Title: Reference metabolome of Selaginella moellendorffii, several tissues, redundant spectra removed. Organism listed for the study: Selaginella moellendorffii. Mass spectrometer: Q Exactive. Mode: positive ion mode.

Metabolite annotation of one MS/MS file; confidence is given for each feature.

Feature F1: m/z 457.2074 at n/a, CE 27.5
> 209.154: 100 C13H21O2+
> 151.112: 53 C10H15O+
> 165.128: 44 C11H17O+
> 137.096: 20 C9H13O+
> 133.101: 16 C10H13+
> 383.216: 14
> 85.029: 13 C4H5O2+
> 191.143: 13 C13H19O+
> 127.039: 11 C6H7O3+
> 260.148: 10
> 149.133: 9 C11H17+
> 121.101: 9 C9H13+
> 69.034: 8 C4H5O+
> 81.034: 8 C5H5O+
> 109.029: 8 C6H5O2+
> 242.117: 7
> 149.096: 7 C10H13O+
> 107.086: 7 C8H11+
> 193.159: 6 C13H21O+
> 259.144: 6
> 87.008: 6 C3H3O3+
> 109.065: 5 C7H9O+
> 173.133: 5 C13H17+
> 105.019: 4 C3H5O4+
> 159.029: 4 C6H7O5+
> 365.185: 4
> 135.080: 3
> 145.050: 3
> 109.102: 3
> 99.045: 2
ID: Ion C22H33O10+, likely [M+H]+ of C22H32O10; structure open. Class: Fatty Acyls.
Candidates for C22H32O10 [M+H]+, with the chance of each: CC1=CC(=O)CC(C)(C)C1C=CC(C)OC1OC(COC(=O)CC(=O)O)C(O)C(O)C1O (in silico): 0.15; something else: 0.85

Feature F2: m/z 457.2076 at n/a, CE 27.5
> 149.096: 100 C10H13O+
> 209.154: 55 C13H21O2+
> 191.143: 15 C13H19O+
> 85.029: 9 C4H5O2+
> 457.204: 8 C22H33O10+ precursor
> 151.112: 8 C10H15O+
> 127.039: 7 C6H7O3+
> 107.086: 6 C8H11+
> 69.034: 6 C4H5O+
> 121.101: 5 C9H13+
> 135.080: 5 C9H11O+
> 149.132: 5 C11H17+
> 137.096: 5 C9H13O+
> 81.034: 5 C5H5O+
> 109.029: 4 C6H5O2+
> 165.127: 4 C11H17O+
> 95.086: 4
> 97.029: 3
> 72.082: 3
> 173.132: 3
> 99.081: 3
> 99.045: 2
> 81.071: 2
> 87.008: 2
> 133.101: 2
> 70.066: 2
> 159.029: 2
ID: Ion formula C22H33O10+; adduct and structure open.

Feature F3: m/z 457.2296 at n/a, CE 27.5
> 457.230: 100 C20H33N4O8+ precursor
> 236.128: 41 C13H18NO3+
> 295.176: 25 C14H23N4O3+
> 278.150: 22 C14H20N3O3+
> 235.144: 21 C13H19N2O2+
> 114.103: 20 C5H12N3+
> 115.087: 12 C5H11N2O+
> 72.082: 11 C4H10N+
> 165.055: 9 C9H9O3+
> 123.044: 6 C7H7O2+
> 85.029: 5 C4H5O2+
> 253.155: 3 C13H21N2O3+
> 97.029: 2 C5H5O2+
> 97.077: 2 C5H9N2+
> 69.034: 2 C4H5O+
> 127.039: 1
> 294.169: 1
> 61.029: 1
> 87.045: 1
> 145.049: 1
ID: Ion C20H33N4O8+, likely [M+H]+ of C20H32N4O8; structure open. Class: Organooxygen compounds.

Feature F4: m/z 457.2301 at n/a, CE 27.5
> 457.230: 100 C20H33N4O8+ precursor
> 236.128: 43 C13H18NO3+
> 295.177: 37 C14H23N4O3+
> 114.103: 23 C5H12N3+
> 278.150: 23 C14H20N3O3+
> 235.144: 22 C13H19N2O2+
> 115.087: 14 C5H11N2O+
> 72.082: 12 C4H10N+
> 165.055: 8 C9H9O3+
> 123.044: 5 C7H7O2+
> 85.029: 5 C4H5O2+
> 253.155: 3 C13H21N2O3+
> 127.039: 2 C6H7O3+
> 69.034: 2
> 97.029: 2
> 294.168: 1
> 97.077: 1
> 70.066: 1
> 98.061: 1
ID: Ion C20H33N4O8+, likely [M+H]+ of C20H32N4O8; structure open. Class: Organooxygen compounds.

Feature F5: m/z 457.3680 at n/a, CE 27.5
> 411.362: 100 C29H47O+
> 121.101: 80 C9H13+
> 107.086: 76 C8H11+
> 109.102: 62 C8H13+
> 191.180: 37 C14H23+
> 149.097: 32
> 81.071: 32 C6H9+
> 123.117: 32 C9H15+
> 93.070: 30 C7H9+
> 135.116: 28 C10H15+
> 133.102: 27 C10H13+
> 147.116: 25 C11H15+
> 95.086: 24 C7H11+
> 215.179: 23
> 119.085: 21 C9H11+
> 69.071: 20 C5H9+
> 131.085: 20 C10H11+
> 175.149: 20 C13H19+
> 159.116: 19 C12H15+
> 317.029: 18
> 232.086: 18
ID: C30H48O3, [M+H]+: Ursolic acid or an isomer (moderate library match). CC1CCC2(C(=O)O)CCC3(C)C(=CCC4C5(C)CCC(O)C(C)(C)C5CCC43C)C2C1C Alternative with the same formula: Oleanolic acid (CC1(C)CCC2(C(=O)O)CCC3(C)C(=CCC4C5(C)CCC(O)C(C)(C)C5CCC43C)C2C1). (Lipids and lipid-like molecules / Prenol lipids)
